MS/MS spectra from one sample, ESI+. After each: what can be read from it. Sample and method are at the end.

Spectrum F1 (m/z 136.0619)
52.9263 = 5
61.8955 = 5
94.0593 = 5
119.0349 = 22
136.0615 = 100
Composition C5H6N5+; not identified further. tR 12.4 min.

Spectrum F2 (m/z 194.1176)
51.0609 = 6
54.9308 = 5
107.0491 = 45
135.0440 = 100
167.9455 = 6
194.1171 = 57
Composition C11H16NO2+; not identified further. tR 12.5 min.

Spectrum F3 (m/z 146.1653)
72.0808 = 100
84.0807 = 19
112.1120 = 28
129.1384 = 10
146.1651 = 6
C7H19N3, seen as [M+H]+; assigned to spermidine, NCCCCNCCCN. Class: Organonitrogen compounds. tR 12.6 min.
Chance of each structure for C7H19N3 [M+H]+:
spermidine, NCCCCNCCCN: 95%
none of these: 5%

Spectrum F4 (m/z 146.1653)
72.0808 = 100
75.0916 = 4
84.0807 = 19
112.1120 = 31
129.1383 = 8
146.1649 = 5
[M+H]+ of spermidine (C7H19N3); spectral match. NCCCCNCCCN. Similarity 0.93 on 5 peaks. tR 12.5 min.

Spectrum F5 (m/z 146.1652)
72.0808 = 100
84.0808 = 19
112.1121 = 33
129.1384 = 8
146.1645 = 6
C7H19N3, seen as [M+H]+; assigned to spermidine, NCCCCNCCCN. tR 12.4 min.
Chance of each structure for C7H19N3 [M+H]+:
spermidine, NCCCCNCCCN: 96%
none of these: 4%

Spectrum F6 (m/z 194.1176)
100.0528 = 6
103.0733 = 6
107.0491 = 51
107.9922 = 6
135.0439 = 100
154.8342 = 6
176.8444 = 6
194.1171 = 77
Composition C11H16NO2+; not identified further. tR 12.4 min.

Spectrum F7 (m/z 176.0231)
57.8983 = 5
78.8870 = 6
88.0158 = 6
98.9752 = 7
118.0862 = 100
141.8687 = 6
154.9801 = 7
No confident match or formula. tR 12.6 min.

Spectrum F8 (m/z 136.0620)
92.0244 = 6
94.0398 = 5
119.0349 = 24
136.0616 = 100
Composition C5H6N5+; not identified further. tR 12.6 min.

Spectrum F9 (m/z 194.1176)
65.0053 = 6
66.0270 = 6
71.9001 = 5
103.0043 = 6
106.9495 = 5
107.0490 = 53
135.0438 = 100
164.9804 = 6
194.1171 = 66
Composition C11H16NO2+; not identified further. tR 12.6 min.

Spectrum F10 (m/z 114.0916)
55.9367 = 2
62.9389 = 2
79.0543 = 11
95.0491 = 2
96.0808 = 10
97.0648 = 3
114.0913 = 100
Composition C6H12NO+; not identified further. tR 12.6 min.

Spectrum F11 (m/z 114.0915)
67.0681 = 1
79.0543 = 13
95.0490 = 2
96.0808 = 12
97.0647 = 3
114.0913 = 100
Composition C6H12NO+; not identified further. tR 12.5 min.

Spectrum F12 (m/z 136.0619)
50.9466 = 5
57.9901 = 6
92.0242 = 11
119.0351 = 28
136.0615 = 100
Composition C5H6N5+; not identified further. Class: Imidazopyrimidines. tR 12.4 min.

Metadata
Mass spectrometer: Thermo Fusion
Material: metabolite standards
Run type: standard
Method: positive ion mode
Project: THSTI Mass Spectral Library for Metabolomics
Tags: metabolomics, standards
